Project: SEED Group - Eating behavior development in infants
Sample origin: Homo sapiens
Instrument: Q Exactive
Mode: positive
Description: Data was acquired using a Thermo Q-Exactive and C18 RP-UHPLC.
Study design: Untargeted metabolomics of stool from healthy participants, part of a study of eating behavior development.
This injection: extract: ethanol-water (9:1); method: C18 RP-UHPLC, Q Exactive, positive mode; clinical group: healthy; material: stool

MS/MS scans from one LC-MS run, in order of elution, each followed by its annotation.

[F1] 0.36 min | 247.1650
70.0654 : 6.4 "C4H8N+ (loss of C7H15NO4)"
72.0811 : 29.2 "C4H10N+ (loss of C7H13NO4)"
84.0445 : 5.9 "C4H6NO+ (loss of C7H17NO3)"
84.0809 : 5.3 "C5H10N+ (loss of C6H13NO4)"
86.0965 : 100.0 "C5H12N+ (loss of C6H11NO4)"
116.0706 : 11.4 "C5H10NO2+ (loss of C6H13NO2)"
118.0863 : 5.5 "C5H12NO2+ (loss of C6H11NO2)"
130.1227 : 9.6 "C7H16NO+ (loss of C4H7NO3)"
132.1019 : 34.5 "C6H14NO2+ (loss of C5H9NO2)"
147.0503 : 4.4
148.0606 : 7.6 "C5H10NO4+ (loss of C6H13N)"
154.0863 : 6.4 "C8H12NO2+ (loss of C3H11NO2)"
158.0813 : 15.2 "C7H12NO3+ (loss of C4H11NO)"
172.0968 : 9.3 "C8H14NO3+ (loss of C3H9NO)"
183.1122 : 6.2 "C9H15N2O2+ (loss of C2H8O2)"
200.1280 : 9.7 "C10H18NO3+ (loss of CH5NO)"
228.1216 : 4.7
247.1647 : 51.6 "precursor"
Call: Composition C11H23N2O4+; not identified further.

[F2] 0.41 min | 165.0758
59.0496 : 6.6 "C3H7O+ (loss of C3H6O4)"
87.0441 : 45.1 "C4H7O2+ (loss of C2H6O3)"
89.0597 : 29.3 "C4H9O2+ (loss of C2H4O3)"
91.0542 : 2.2
95.0491 : 9.6
100.0243 : 3.2
103.0389 : 100.0 "C4H7O3+ (loss of C2H6O2)"
104.0422 : 2.2
107.0702 : 7.7 "C4H11O3+ (loss of C2H2O2)"
119.0188 : 5.1
119.0491 : 14.4
119.0702 : 6.9 "C5H11O3+ (loss of CH2O2)"
123.0440 : 38.2
142.0349 : 8.6
147.0443 : 8.1
Call: Likely formula C6H12O5 ([M+H]+, ion C6H13O5+).

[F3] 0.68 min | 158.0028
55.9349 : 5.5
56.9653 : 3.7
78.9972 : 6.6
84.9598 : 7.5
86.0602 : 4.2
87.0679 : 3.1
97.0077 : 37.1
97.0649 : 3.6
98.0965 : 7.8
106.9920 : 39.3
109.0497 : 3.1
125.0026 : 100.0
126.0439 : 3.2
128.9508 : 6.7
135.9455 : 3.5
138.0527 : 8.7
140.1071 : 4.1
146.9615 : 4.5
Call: No annotation.

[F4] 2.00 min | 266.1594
59.0496 : 6.3 "C3H7O+"
72.0812 : 6.1
73.0287 : 6.5 "C3H5O2+ (loss of C8H19NO4)"
81.0337 : 4.7 "C5H5O+ (loss of C6H19NO5)"
84.9599 : 6.5
87.0442 : 7.0 "C4H7O2+ (loss of C7H17NO4)"
89.0598 : 23.5 "C4H9O2+ (loss of C7H15NO4)"
99.0441 : 100.0 "C5H7O2+ (loss of C6H17NO4)"
101.0234 : 5.6 "C4H5O3+ (loss of C7H19NO3)"
107.0492 : 4.6 "C7H7O+ (loss of C4H17NO5)"
117.0547 : 9.5 "C5H9O3+ (loss of C6H15NO3)"
122.0712 : 4.0
133.0861 : 7.1
209.0788 : 4.7
213.0444 : 4.8
220.1335 : 24.6
220.9060 : 6.2
231.1232 : 13.0 "C11H19O5+ (loss of H2O + NH3)"
Call: Likely formula C11H20O6 ([M+NH4]+, ion C11H24NO6+).

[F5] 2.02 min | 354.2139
73.0286 : 4.4 "C3H5O2+"
87.0443 : 6.7 "C4H7O2+"
88.0758 : 4.7 "C4H10NO+"
89.0598 : 20.9 "C4H9O2+"
103.0391 : 28.5 "C4H7O3+"
116.0707 : 48.5 "C5H10NO2+"
132.1019 : 6.1 "C6H14NO2+"
133.0857 : 5.4
143.0345 : 5.4 "C6H7O4+"
160.0972 : 100.0 "C7H14NO3+ (loss of C8H18O5)"
161.0448 : 4.6 "C6H9O5+ (loss of C9H23NO3)"
204.1233 : 47.3 "C9H18NO4+ (loss of C6H14O4)"
248.1496 : 29.0 "C11H22NO5+ (loss of C4H10O3)"
290.8975 : 27.7
292.1755 : 11.9 "C13H26NO6+ (loss of C2H6O2)"
308.9063 : 18.3
326.8722 : 5.0
336.2015 : 21.6 "C15H30NO7+ (loss of H2O)"
Call: Likely formula C15H31NO8 ([M+H]+, ion C15H32NO8+).

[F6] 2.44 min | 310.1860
59.0497 : 6.5 "C3H7O+"
81.0336 : 7.9 "C5H5O+"
87.0441 : 8.2 "C4H7O2+"
89.0597 : 63.0 "C4H9O2+"
99.0441 : 100.0 "C5H7O2+"
103.0391 : 8.6 "C4H7O3+"
103.0756 : 5.5 "C5H11O2+"
116.9862 : 4.6
117.0547 : 8.5 "C5H9O3+ (loss of C8H19NO4)"
125.0598 : 10.2 "C7H9O2+ (loss of C6H19NO5)"
133.0859 : 19.0
139.0517 : 4.7
174.0726 : 4.6
196.0857 : 4.5
205.0913 : 4.7
224.0645 : 14.9
227.1041 : 4.5
286.9295 : 6.4
Call: Likely formula C13H24O7 ([M+NH4]+, ion C13H28NO7+).
Chance of each structure for C13H24O7 [M+NH4]+: 8% CC(=O)CCC(=O)OCCOCCOCCOCCO (in silico) | 3% 1,4,7,10,13,16-hexaoxacyclooctadecane-2-carbaldehyde, O=CC1COCCOCCOCCOCCOCCO1 | 89% none of these

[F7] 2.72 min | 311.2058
73.0287 : 4.5 "C3H5O2+"
79.0544 : 5.6 "C6H7+"
87.0442 : 11.7 "C4H7O2+"
89.0598 : 100.0 "C4H9O2+"
93.0700 : 4.6 "C7H9+"
103.0390 : 12.5 "C4H7O3+"
103.0755 : 5.7 "C5H11O2+"
107.0701 : 4.8 "C4H11O3+"
107.0855 : 7.3 "C8H11+"
109.1014 : 4.8 "C8H13+"
116.9858 : 5.8
131.0703 : 22.5 "C6H11O3+ (loss of C8H20O4)"
133.0859 : 54.3
134.9957 : 4.5
135.1170 : 6.5 "C10H15+ (loss of C4H16O7)"
177.1127 : 8.0 "C8H17O4+ (loss of C6H14O3)"
239.1489 : 9.7 "C10H23O6+ (loss of C4H8O)"
288.9270 : 21.8
Call: Composition C14H31O7+; not identified further. This ion alone may not settle the call.

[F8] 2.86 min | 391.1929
57.0704 : 4.8 "C4H9+"
71.0495 : 1.9 "C4H7O+"
71.0858 : 6.9 "C5H11+"
89.0597 : 9.0 "C4H9O2+"
103.0392 : 2.9 "C4H7O3+"
125.0596 : 2.5 "C7H9O2+"
133.0859 : 3.6
149.0234 : 45.5 "C8H5O3+"
167.0341 : 4.2 "C8H7O4+"
171.0339 : 2.0
196.0861 : 1.8
206.0573 : 1.8
218.0990 : 2.4
273.1274 : 2.2
290.1035 : 11.3
301.1263 : 2.8 "C12H22NaO7+ (loss of C4H10O2)"
331.1369 : 6.2 "C13H24NaO8+ (loss of C3H8O)"
391.1949 : 100.0 "precursor"
Call: Likely formula C16H32O9 ([M+Na]+, ion C16H32NaO9+). This ion alone may not settle the call.

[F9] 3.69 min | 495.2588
71.0494 : 30.6 "C4H7O+"
89.0597 : 36.4 "C4H9O2+"
99.0440 : 80.4 "C5H7O2+"
119.0855 : 23.4 "C9H11+"
133.1013 : 29.6
135.1167 : 43.2 "C10H15+"
157.1013 : 24.2 "C12H13+"
159.1169 : 70.8 "C12H15+"
171.1164 : 26.4 "C13H15+"
173.1324 : 22.7 "C13H17+"
175.1481 : 100.0 "C13H19+"
185.1324 : 25.9 "C14H17+"
201.1273 : 97.1 "C14H17O+"
247.1325 : 81.4 "C15H19O3+"
265.1423 : 47.2 "C15H21O4+"
353.2115 : 24.3 "C23H29O3+ (loss of C3H10O6)"
371.2219 : 24.0 "C23H31O4+ (loss of C3H8O5)"
477.2485 : 23.6 "C26H37O8+ (loss of H2O)"
Call: Composition C26H39O9+; not identified further.

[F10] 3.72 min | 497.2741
71.0494 : 33.2 "C4H7O+"
89.0597 : 65.1 "C4H9O2+"
99.0441 : 100.0 "C5H7O2+"
107.0855 : 28.1 "C8H11+"
133.0860 : 27.1
147.1167 : 31.2 "C11H15+"
159.1168 : 30.7 "C12H15+"
171.1169 : 36.1 "C13H15+"
183.1168 : 50.4 "C14H15+"
341.2111 : 28.3
355.2273 : 35.3 "C23H31O3+ (loss of C3H10O6)"
359.2218 : 34.9 "C22H31O4+ (loss of C4H10O5)"
373.2376 : 27.3 "C23H33O4+ (loss of C3H8O5)"
383.2226 : 42.6 "C24H31O4+ (loss of C2H10O5)"
401.2324 : 55.2 "C24H33O5+ (loss of C2H8O4)"
419.2429 : 61.1 "C24H35O6+ (loss of C2H6O3)"
479.2638 : 35.9 "C26H39O8+ (loss of H2O)"
497.2748 : 34.7 "precursor"
Call: Composition C26H41O9+; not identified further.

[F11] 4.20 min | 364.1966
67.0546 : 2.6 "C5H7+"
79.0544 : 5.8 "C6H7+"
81.0701 : 2.8 "C6H9+"
85.0285 : 3.6 "C4H5O2+"
93.0699 : 8.6 "C7H9+"
101.0597 : 4.1
105.0699 : 8.4 "C8H9+"
107.0855 : 100.0 "C8H11+"
108.0889 : 3.2
121.1012 : 15.4 "C9H13+"
131.0855 : 9.2 "C10H11+"
149.0962 : 96.5 "C10H13O+"
150.0997 : 4.2
167.1067 : 41.1 "C10H15O2+ (loss of C6H15NO6)"
185.1171 : 2.1 "C10H17O3+ (loss of C6H13NO5)"
227.1279 : 61.4 "C12H19O4+ (loss of C4H11NO4)"
228.1313 : 3.2
Call: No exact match. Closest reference: 12:4+3O fatty acyl hexoside, O=C(O)CC1CCC(=O)C1CC=CCCOC1OC(CO)C(O)C(O)C1O ([M+NH4]+ 406.2072), shifted by -42.0106 (-C2H2O). So [M+NH4]+ of C16H26O8. The scaffold is a hypothesis.

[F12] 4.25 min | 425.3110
57.0340 : 9.9 "C3H5O+"
59.0496 : 100.0 "C3H7O+"
89.0597 : 3.8
99.0805 : 2.4
115.0754 : 3.6
117.0910 : 27.3 "C6H13O2+"
133.0858 : 2.1
175.1330 : 7.6 "C9H19O3+"
185.1171 : 2.5
213.1486 : 15.6 "C12H21O3+"
214.1521 : 4.0
365.1546 : 2.6
Call: Likely formula C21H44O8 ([M+H]+, ion C21H45O8+). Likely class: Organooxygen compounds.
Chance of each structure for C21H44O8 [M+H]+: 25% PPG (7), CC(O)COC(C)COC(C)COC(C)COC(C)COC(C)COC(C)CO | 75% none of these
